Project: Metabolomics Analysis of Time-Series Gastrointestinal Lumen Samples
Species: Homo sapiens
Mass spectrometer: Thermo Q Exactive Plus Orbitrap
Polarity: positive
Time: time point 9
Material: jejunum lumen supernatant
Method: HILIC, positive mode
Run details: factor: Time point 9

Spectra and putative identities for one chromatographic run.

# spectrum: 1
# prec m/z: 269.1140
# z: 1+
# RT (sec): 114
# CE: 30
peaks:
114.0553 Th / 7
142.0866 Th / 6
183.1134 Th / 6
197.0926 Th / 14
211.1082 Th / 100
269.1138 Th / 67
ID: The ion is C12H17N2O5+. (p = 0.98).
Peak assignments: 269.1138 C12H17N2O5+ (precursor); 211.1082 C10H15N2O3+ loss of C2H2O2; 197.0926 C9H13N2O3+ loss of C3H4O2; 183.1134 C9H15N2O2+ loss of C3H2O3; 142.0866 C7H12NO2+; 114.0553 C5H8NO2+

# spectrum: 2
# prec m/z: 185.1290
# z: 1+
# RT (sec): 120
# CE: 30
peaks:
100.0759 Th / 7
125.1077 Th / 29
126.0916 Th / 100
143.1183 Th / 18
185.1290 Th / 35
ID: The ion is C9H17N2O2+. Likely class: Pyrrolidines. (p = 1.00).
Peak assignments: 185.1290 C9H17N2O2+ (precursor); 143.1183 C7H15N2O+ loss of C2H2O; 126.0916 C7H12NO+ loss of C2H5NO; 125.1077 C7H13N2+ loss of C2H4O2; 100.0759 C5H10NO+ loss of C4H7NO

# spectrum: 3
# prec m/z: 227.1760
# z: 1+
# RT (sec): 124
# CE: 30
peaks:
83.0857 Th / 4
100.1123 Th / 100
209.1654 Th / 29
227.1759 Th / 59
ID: The ion is C12H23N2O2+. (p = 1.00).
Peak assignments: 227.1759 C12H23N2O2+ (precursor); 209.1654 C12H21N2O+ loss of H2O; 100.1123 C6H14N+; 83.0857 C6H11+

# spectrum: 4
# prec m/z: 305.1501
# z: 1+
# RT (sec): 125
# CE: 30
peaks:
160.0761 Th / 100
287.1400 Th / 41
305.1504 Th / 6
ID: C16H21N2O4+; most likely C16H20N2O4 as [M+H]+. No structure assigned. Likely class: Indoles and derivatives. (p = 0.98).
Peak assignments: 305.1504 C16H21N2O4+ (precursor); 287.1400 C16H19N2O3+ loss of H2O; 160.0761 C10H10NO+
Candidates for C16H20N2O4 [M+H]+, with the chance of each: O=C(O)CCCCC(=O)NCCc1c[nH]c2ccc(O)cc12 (in silico) 0.20; none of these 0.80

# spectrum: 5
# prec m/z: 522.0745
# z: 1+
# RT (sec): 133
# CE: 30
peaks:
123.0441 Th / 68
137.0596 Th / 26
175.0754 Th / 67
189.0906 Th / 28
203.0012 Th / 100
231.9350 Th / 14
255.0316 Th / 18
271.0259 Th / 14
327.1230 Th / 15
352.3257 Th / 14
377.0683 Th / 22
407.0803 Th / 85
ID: C19H24NO12S2+; most likely C19H20O12S2 as [M+NH4]+. No structure assigned. Likely class: Furanoid lignans. (p = 0.96).
Peak assignments: 271.0259 C15H11OS2+; 203.0012 C7H7O5S+; 189.0906 C12H13O2+; 175.0754 C11H11O2+; 137.0596 C8H9O2+; 123.0441 C7H7O2+
Candidates for C19H20O12S2 [M+NH4]+, with the chance of each: COc1cc(C2OCC3C(c4ccc(OS(=O)(=O)O)c(O)c4)OCC23)ccc1OS(=O)(=O)O (in silico) 0.09; COc1cc(C2OCC3C(c4ccc(O)c(OS(=O)(=O)O)c4)OCC23)ccc1OS(=O)(=O)O (in silico) 0.06; none of these 0.85

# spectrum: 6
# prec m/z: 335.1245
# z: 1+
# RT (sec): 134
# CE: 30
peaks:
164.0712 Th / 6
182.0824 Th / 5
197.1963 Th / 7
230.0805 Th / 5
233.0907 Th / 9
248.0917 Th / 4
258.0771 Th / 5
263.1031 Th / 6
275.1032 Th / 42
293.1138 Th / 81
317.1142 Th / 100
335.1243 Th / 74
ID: The ion is C16H19N2O6+. (p = 0.99).
Peak assignments: 335.1243 C16H19N2O6+ (precursor); 317.1142 C16H17N2O5+ loss of H2O; 293.1138 C14H17N2O5+ loss of C2H2O; 275.1032 C14H15N2O4+ loss of C2H4O2; 263.1031 C13H15N2O4+ loss of C3H4O2; 258.0771 C14H12NO4+ loss of C2H7NO2; 248.0917 C13H14NO4+ loss of C3H5NO2; 182.0824 C9H12NO3+; 164.0712 C9H10NO2+

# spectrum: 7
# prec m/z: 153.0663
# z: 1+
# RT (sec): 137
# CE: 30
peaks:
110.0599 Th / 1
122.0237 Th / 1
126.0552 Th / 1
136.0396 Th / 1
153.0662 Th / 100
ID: Best structure, with high confidence: N1-Methyl-2-pyridone-5-carboxamide, Cn1cc(C(N)=O)ccc1=O (C7H8N2O2, [M+H]+). Likely class: Pyridines and derivatives. (p = 0.94).
Peak assignments: 153.0662 C7H9N2O2+ (precursor); 136.0396 C7H6NO2+ loss of NH3; 126.0552 C6H8NO2+ loss of HCN; 122.0237 C6H4NO2+ loss of CH5N; 110.0599 C6H8NO+ loss of HNCO
Candidates for C7H8N2O2 [M+H]+, with the chance of each: N1-Methyl-2-pyridone-5-carboxamide, Cn1cc(C(N)=O)ccc1=O 0.94; none of these 0.06

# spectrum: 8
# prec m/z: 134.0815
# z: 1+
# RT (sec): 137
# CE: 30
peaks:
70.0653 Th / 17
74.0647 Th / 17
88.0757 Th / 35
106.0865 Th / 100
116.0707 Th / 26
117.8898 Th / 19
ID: N,N-Bis(2-hydroxyethyl)formamide, O=CN(CCO)CCO or a close isomer (C5H11NO3, [M+H]+). Likely class: Carboxylic acids and derivatives. (p = 0.96).
Peak assignments: 116.0707 C5H10NO2+ loss of H2O; 106.0865 C4H12NO2+ loss of CO; 88.0757 C4H10NO+ loss of CH2O2; 70.0653 C4H8N+ loss of CH2O2 + H2O
Candidates for C5H11NO3 [M+H]+, with the chance of each: N,N-Bis(2-hydroxyethyl)formamide, O=CN(CCO)CCO 0.29; none of these 0.71

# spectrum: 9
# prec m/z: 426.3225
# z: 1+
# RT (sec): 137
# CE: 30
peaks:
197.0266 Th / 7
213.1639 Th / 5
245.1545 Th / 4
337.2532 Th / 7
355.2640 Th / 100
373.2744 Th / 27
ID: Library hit: cholic acid; C24H40O5; [M+NH4]+; CC(CCC(=O)O)C1CCC2C3C(O)CC4CC(O)CCC4(C)C3CC(O)C12C. Class: Lipids and lipid-like molecules / Steroids and steroid derivatives.
Peak assignments: 373.2744 C24H37O3+ loss of 2 H2O + NH3; 355.2640 C24H35O2+ loss of H9NO3; 337.2532 C24H33O+ loss of H11NO4; 213.1639 C16H21+

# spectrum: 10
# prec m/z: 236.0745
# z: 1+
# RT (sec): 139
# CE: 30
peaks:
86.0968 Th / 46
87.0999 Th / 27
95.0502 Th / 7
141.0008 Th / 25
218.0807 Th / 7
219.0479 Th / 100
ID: Best structure, with high confidence: Diphenylsulfone, O=S(=O)(c1ccccc1)c1ccccc1 (C12H10O2S, [M+NH4]+). Likely class: Benzene and substituted derivatives. (p = 0.91).
Peak assignments: 219.0479 C12H11O2S+ loss of NH3; 141.0008 C6H5O2S+ from *S(=O)(=O)c1ccccc1; 95.0502 C6H7O+
Candidates for C12H10O2S [M+NH4]+, with the chance of each: Diphenylsulfone, O=S(=O)(c1ccccc1)c1ccccc1 0.91; none of these 0.09

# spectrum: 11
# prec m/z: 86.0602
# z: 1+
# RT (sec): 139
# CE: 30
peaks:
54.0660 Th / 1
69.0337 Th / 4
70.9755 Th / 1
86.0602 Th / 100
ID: The ion is C4H8NO+. (p = 0.98).
Peak assignments: 86.0602 C4H8NO+ (precursor); 69.0337 C4H5O+ loss of NH3

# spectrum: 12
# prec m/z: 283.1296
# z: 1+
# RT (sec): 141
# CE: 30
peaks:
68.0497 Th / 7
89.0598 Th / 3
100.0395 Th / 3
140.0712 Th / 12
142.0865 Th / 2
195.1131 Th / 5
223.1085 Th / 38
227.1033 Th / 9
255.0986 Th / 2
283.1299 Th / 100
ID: The ion is C13H19N2O5+. Likely class: Carboxylic acids and derivatives. (p = 0.98).
Peak assignments: 283.1299 C13H19N2O5+ (precursor); 255.0986 C11H15N2O5+ loss of C2H4; 227.1033 C10H15N2O4+ loss of C3H4O; 223.1085 C11H15N2O3+ loss of C2H4O2; 195.1131 C10H15N2O2+ loss of C3H4O3; 142.0865 C7H12NO2+; 140.0712 C7H10NO2+; 100.0395 C4H6NO2+; 89.0598 C4H9O2+; 68.0497 C4H6N+

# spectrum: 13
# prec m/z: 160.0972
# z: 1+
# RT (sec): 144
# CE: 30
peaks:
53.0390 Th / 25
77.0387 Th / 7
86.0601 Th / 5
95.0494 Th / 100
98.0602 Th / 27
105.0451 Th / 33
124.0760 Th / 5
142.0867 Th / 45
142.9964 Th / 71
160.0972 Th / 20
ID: C7H14NO3+; most likely C7H13NO3 as [M+H]+. No structure assigned. (p = 0.91).
Peak assignments: 160.0972 C7H14NO3+ (precursor); 142.0867 C7H12NO2+ loss of H2O; 124.0760 C7H10NO+ loss of 2 H2O; 98.0602 C5H8NO+ loss of C2H6O2; 95.0494 C6H7O+ loss of CH7NO2; 86.0601 C4H8NO+ loss of C3H6O2; 77.0387 C6H5+ loss of CH9NO3; 53.0390 C4H5+
Candidates for C7H13NO3 [M+H]+, with the chance of each: calystegine A3, OC1CC2CCC(O)(N2)C1O 0.13; 8-azabicyclo[3.2.1]octane-1,2,7-triol, OC1CCC2CC(O)C1(O)N2 0.08; none of these 0.79

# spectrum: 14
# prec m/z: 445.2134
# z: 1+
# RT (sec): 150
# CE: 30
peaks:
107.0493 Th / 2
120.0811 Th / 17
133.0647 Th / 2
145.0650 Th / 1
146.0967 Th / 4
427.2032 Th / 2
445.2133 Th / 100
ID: The ion is C27H29N2O4+. (p = 0.92).
Peak assignments: 445.2133 C27H29N2O4+ (precursor); 427.2032 C27H27N2O3+ loss of H2O; 146.0967 C10H12N+; 145.0650 C10H9O+; 133.0647 C9H9O+; 120.0811 C8H10N+; 107.0493 C7H7O+

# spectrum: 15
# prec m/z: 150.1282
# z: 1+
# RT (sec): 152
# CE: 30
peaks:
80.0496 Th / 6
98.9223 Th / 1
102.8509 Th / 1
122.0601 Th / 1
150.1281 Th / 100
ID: The ion is C10H16N+. (p = 0.97).
Peak assignments: 150.1281 C10H16N+ (precursor); 80.0496 C5H6N+ loss of C5H10

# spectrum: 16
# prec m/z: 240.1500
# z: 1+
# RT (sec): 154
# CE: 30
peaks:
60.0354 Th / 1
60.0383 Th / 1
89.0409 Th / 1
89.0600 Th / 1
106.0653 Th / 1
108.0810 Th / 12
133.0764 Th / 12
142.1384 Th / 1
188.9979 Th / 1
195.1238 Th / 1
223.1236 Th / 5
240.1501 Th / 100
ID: Best structure, with high confidence: Ditolylguanidine, Cc1ccccc1N=C(N)Nc1ccccc1C (C15H17N3, [M+H]+). Likely class: Benzene and substituted derivatives. (p = 0.94).
Peak assignments: 240.1501 C15H18N3+ (precursor); 223.1236 C15H15N2+ loss of NH3; 133.0764 C8H9N2+ from *C(N)=Nc1ccccc1C; 108.0810 C7H10N+ from *Nc1ccccc1C; 106.0653 C7H8N+ from *Nc1ccccc1C
Candidates for C15H17N3 [M+H]+, with the chance of each: Ditolylguanidine, Cc1ccccc1N=C(N)Nc1ccccc1C 0.94; none of these 0.06

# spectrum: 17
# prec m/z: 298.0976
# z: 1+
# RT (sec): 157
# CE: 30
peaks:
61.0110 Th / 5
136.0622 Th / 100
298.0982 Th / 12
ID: 5'-methylthioadenosine, C11H15N5O3S, [M+H]+, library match (level 2). SMILES CSCC1OC(n2cnc3c(N)ncnc32)C(O)C1O No standard was run, so an isomer is possible. Class: 5-deoxyribonucleosides.
Peak assignments: 298.0982 C11H16N5O3S+ (precursor); 136.0622 C5H6N5+ protonated adenine; 61.0110 C2H5S+

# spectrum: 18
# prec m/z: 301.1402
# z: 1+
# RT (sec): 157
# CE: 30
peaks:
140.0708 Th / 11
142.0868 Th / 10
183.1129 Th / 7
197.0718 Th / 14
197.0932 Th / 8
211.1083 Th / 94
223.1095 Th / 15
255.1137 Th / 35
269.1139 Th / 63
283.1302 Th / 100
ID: The ion is C13H21N2O6+. (p = 0.99).
Peak assignments: 283.1302 C13H19N2O5+ loss of H2O; 269.1139 C12H17N2O5+ loss of CH4O; 211.1083 C10H15N2O3+ loss of C3H6O3; 197.0932 C9H13N2O3+; 197.0718 C12H9N2O+; 183.1129 C9H15N2O2+; 142.0868 C7H12NO2+; 140.0708 C7H10NO2+
